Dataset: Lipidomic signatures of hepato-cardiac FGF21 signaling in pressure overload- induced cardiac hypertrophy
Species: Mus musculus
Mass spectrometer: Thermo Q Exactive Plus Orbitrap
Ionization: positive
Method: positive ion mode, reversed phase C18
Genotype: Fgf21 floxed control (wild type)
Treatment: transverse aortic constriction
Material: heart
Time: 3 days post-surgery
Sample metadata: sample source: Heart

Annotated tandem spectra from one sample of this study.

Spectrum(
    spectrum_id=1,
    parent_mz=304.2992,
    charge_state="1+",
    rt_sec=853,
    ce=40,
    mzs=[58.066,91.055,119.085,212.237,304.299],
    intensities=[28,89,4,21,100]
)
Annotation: Peaks explained: 212.237 C14H30N+, 119.085 C9H11+, 91.055 C7H7+, 58.066 C3H8N+. Benzododecinium, CCCCCCCCCCCC[N+](C)(C)Cc1ccccc1 or a close isomer (C21H38N, [M]+). Class: Benzene and substituted derivatives. Confidence 0.97.
Structure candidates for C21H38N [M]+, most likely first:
  Benzododecinium, CCCCCCCCCCCC[N+](C)(C)Cc1ccccc1: 97%
  none of these: 3%

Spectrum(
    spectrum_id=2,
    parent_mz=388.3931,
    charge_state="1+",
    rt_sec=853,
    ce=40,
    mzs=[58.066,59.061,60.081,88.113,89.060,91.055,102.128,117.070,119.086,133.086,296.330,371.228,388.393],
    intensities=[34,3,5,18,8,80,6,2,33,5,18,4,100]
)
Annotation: Ion formula C27H50N+; adduct and structure open. Class: Benzene and substituted derivatives. Confidence 1.00.

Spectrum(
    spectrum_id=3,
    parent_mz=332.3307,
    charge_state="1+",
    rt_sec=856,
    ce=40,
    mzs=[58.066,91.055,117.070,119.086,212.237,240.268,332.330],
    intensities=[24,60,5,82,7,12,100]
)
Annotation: Tentative composition C23H42N+. Confidence 0.79.
Structure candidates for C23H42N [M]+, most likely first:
  dodecyl-[(4-ethylphenyl)methyl]-dimethylazanium, CCCCCCCCCCCC[N+](C)(C)Cc1ccc(CC)cc1: 27%
  Benzyl-dimethyl-tetradecylammonium, CCCCCCCCCCCCCC[N+](C)(C)Cc1ccccc1: 8%
  dodecyl-dimethyl-(1-phenylpropan-2-yl)azanium, CCCCCCCCCCCC[N+](C)(C)C(C)Cc1ccccc1: 6%
  none of these: 59%

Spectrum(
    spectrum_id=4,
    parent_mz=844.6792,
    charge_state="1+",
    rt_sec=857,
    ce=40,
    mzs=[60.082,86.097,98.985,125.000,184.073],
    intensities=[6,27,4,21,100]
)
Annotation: Main product ions: 184.073 C5H15NO4P+, 125.000 C2H6O4P+, 86.097 C5H12N+, 60.082 C3H10N+. PC 40:1, C48H94NO8P, [M+H]+; phosphatidylcholine by its class-specific fragments.

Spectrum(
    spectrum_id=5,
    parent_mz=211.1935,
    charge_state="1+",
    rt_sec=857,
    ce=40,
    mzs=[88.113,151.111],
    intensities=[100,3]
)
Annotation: No annotation.

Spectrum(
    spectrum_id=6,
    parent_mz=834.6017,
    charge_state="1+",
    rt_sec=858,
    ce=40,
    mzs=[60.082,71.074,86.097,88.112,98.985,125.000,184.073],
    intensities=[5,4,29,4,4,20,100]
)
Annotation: Level 3: PC 40:6 | C48H84NO8P | [M+H]+.

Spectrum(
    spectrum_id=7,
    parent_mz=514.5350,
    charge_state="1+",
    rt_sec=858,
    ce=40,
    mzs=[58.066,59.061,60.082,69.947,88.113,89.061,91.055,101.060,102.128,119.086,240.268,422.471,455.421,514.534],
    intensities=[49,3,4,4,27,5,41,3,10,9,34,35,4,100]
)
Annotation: C36H68N+; most likely C36H68N as [M]+. No structure assigned. Class: Benzene and substituted derivatives. Confidence 0.95.
Structure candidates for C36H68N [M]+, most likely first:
  benzyl-methyl-di(tetradecyl)azanium, CCCCCCCCCCCCCC[N+](C)(CCCCCCCCCCCCCC)Cc1ccccc1: 30%
  CCCCCCCCCCCCCCCCCCCCCCCCCCC[N+](C)(C)Cc1ccccc1 (in silico): 4%
  CCCCCCCCCCCCCCC[N+](C)(CCCCCCCCCCCCC)Cc1ccccc1 (in silico): 4%
  none of these: 62%

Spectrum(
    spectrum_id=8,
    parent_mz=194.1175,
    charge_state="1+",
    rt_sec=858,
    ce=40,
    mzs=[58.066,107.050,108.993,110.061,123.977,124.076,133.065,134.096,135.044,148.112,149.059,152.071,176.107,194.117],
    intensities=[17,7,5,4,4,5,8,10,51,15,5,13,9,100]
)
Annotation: Not annotated.

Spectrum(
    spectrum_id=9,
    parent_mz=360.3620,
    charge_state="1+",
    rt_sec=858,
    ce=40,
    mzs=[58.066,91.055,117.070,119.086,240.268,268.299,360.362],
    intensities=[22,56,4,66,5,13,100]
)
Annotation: Ion formula C25H46N+; adduct and structure open. Class: Benzene and substituted derivatives. Confidence 1.00.

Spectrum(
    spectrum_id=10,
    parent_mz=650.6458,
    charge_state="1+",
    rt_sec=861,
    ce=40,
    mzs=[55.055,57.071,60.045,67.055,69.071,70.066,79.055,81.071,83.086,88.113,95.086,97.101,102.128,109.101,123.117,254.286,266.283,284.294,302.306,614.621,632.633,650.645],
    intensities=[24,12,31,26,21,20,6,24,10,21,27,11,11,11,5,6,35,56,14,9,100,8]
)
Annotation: C42H84NO3+; most likely C42H83NO3 as [M+H]+. No structure assigned. Class: Sphingolipids. Confidence 0.95.

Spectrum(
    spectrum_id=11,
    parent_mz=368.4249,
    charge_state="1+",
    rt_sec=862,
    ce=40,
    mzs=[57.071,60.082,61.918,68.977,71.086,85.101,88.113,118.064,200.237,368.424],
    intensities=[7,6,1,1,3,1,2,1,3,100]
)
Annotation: Ion formula C25H54N+; adduct and structure open. Class: Organonitrogen compounds. Confidence 0.96.

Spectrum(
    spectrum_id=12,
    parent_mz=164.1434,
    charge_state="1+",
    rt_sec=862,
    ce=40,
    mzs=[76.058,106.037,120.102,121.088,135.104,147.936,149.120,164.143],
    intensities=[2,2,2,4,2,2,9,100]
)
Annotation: Ion formula C11H18N+; adduct and structure open. Confidence 0.97.

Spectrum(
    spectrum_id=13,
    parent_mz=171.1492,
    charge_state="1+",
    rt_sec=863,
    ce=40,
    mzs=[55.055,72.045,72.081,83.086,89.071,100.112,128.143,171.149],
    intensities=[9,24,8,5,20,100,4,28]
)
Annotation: Fragment formulas: 100.112 C6H14N+, 89.071 C3H9N2O+, 72.045 C3H6NO+, 55.055 C4H7+. C9H19N2O+; most likely C9H18N2O as [M+H]+. No structure assigned. Confidence 0.89.

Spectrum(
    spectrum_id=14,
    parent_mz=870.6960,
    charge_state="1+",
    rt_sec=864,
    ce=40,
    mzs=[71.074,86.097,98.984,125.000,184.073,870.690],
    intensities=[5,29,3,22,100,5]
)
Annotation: [M+H]+ of PC 42:2, C50H96NO8P (rule-based lipid annotation).

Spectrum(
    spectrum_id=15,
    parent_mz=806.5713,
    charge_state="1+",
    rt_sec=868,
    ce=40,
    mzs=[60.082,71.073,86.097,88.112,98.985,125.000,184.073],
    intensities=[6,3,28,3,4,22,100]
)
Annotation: [M+H]+ of PC 38:6, C46H80NO8P (rule-based lipid annotation).

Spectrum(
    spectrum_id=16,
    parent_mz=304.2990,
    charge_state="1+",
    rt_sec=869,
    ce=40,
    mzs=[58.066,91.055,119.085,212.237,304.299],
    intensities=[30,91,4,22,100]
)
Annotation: Fragments: 91.055 C7H7+, 58.066 C3H8N+. Benzododecinium, CCCCCCCCCCCC[N+](C)(C)Cc1ccccc1 or a close isomer (C21H38N, [M]+). Class: Benzene and substituted derivatives. Confidence 0.97.
Structure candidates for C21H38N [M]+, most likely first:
  Benzododecinium, CCCCCCCCCCCC[N+](C)(C)Cc1ccccc1: 97%
  none of these: 3%

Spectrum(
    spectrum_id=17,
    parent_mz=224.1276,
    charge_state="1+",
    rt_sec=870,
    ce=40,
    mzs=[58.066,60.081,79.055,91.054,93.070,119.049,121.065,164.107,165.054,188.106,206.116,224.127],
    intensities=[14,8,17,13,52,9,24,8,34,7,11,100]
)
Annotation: Ion formula C12H18NO3+; adduct and structure open. Confidence 1.00.

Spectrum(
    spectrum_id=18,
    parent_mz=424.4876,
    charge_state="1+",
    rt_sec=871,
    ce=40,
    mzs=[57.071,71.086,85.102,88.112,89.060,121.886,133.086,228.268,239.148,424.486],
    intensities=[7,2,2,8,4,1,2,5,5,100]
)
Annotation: Ion formula C29H62N+; adduct and structure open. Class: Organonitrogen compounds. Confidence 0.99.
Structure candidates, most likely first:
  N-methyl-N-tetradecyltetradecan-1-amine, CCCCCCCCCCCCCCN(C)CCCCCCCCCCCCCC as [M+H]+: 10%
  butyl-didodecyl-methylazanium, CCCCCCCCCCCC[N+](C)(CCCC)CCCCCCCCCCCC as [M]+: 6%
  CCCCCCCCCCCCCC[N+](C)(CCCC)CCCCCCCCCC as [M]+ (in silico): 4%
  dimethyl-tetradecyl-tridecylazanium, CCCCCCCCCCCCCC[N+](C)(C)CCCCCCCCCCCCC as [M]+: 4%
  none of these: 76%

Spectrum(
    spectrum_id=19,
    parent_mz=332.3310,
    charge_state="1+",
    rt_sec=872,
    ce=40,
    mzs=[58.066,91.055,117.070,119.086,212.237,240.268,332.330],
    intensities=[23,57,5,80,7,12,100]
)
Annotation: Tentative composition C23H42N+. Confidence 0.79.
Structure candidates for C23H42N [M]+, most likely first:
  dodecyl-[(4-ethylphenyl)methyl]-dimethylazanium, CCCCCCCCCCCC[N+](C)(C)Cc1ccc(CC)cc1: 27%
  Benzyl-dimethyl-tetradecylammonium, CCCCCCCCCCCCCC[N+](C)(C)Cc1ccccc1: 8%
  dodecyl-dimethyl-(1-phenylpropan-2-yl)azanium, CCCCCCCCCCCC[N+](C)(C)C(C)Cc1ccccc1: 6%
  none of these: 59%

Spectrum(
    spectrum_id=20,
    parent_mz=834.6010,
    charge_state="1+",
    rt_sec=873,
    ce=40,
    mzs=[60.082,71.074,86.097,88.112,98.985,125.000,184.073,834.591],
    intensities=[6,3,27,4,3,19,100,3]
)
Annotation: Fragment formulas: 184.073 C5H15NO4P+, 86.097 C5H12N+. Level 3: PC 40:6 | C48H84NO8P | [M+H]+.

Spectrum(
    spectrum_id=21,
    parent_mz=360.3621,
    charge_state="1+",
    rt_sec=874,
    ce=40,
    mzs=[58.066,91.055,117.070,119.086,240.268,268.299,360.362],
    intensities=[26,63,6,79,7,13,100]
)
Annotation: C25H46N+; most likely C25H46N as [M]+. No structure assigned. Class: Benzene and substituted derivatives. Confidence 0.97.
Structure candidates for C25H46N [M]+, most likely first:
  (4-ethylphenyl)methyl-dimethyl-tetradecylazanium, CCCCCCCCCCCCCC[N+](C)(C)Cc1ccc(CC)cc1: 49%
  Cetalkonium, CCCCCCCCCCCCCCCC[N+](C)(C)Cc1ccccc1: 13%
  none of these: 38%

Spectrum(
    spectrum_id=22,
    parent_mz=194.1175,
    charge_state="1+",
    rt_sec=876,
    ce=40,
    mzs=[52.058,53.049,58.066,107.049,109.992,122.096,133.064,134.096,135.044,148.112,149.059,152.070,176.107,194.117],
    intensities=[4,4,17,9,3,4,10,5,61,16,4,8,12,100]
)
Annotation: No annotation.

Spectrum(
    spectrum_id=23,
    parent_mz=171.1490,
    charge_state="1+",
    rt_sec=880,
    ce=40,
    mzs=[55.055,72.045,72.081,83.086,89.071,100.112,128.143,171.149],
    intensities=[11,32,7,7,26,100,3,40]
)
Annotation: Assigned ions: 100.112 C6H14N+, 89.071 C3H9N2O+, 72.045 C3H6NO+, 55.055 C4H7+. C9H19N2O+; most likely C9H18N2O as [M+H]+. No structure assigned. Confidence 0.90.

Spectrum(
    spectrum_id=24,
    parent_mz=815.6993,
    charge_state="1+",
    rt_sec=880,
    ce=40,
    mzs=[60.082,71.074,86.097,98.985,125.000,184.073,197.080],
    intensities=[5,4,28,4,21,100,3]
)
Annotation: Level 3: SM 42:1;O2 | C47H95N2O6P | [M+H]+.

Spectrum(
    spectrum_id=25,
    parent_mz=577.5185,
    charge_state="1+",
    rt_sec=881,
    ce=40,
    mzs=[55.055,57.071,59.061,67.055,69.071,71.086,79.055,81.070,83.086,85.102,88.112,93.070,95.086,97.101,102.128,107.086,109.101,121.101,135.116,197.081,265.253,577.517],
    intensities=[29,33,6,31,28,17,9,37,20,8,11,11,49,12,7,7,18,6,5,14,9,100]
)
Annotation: Ion formula C37H69O4+; adduct and structure open. Class: Glycerolipids. Confidence 1.00.
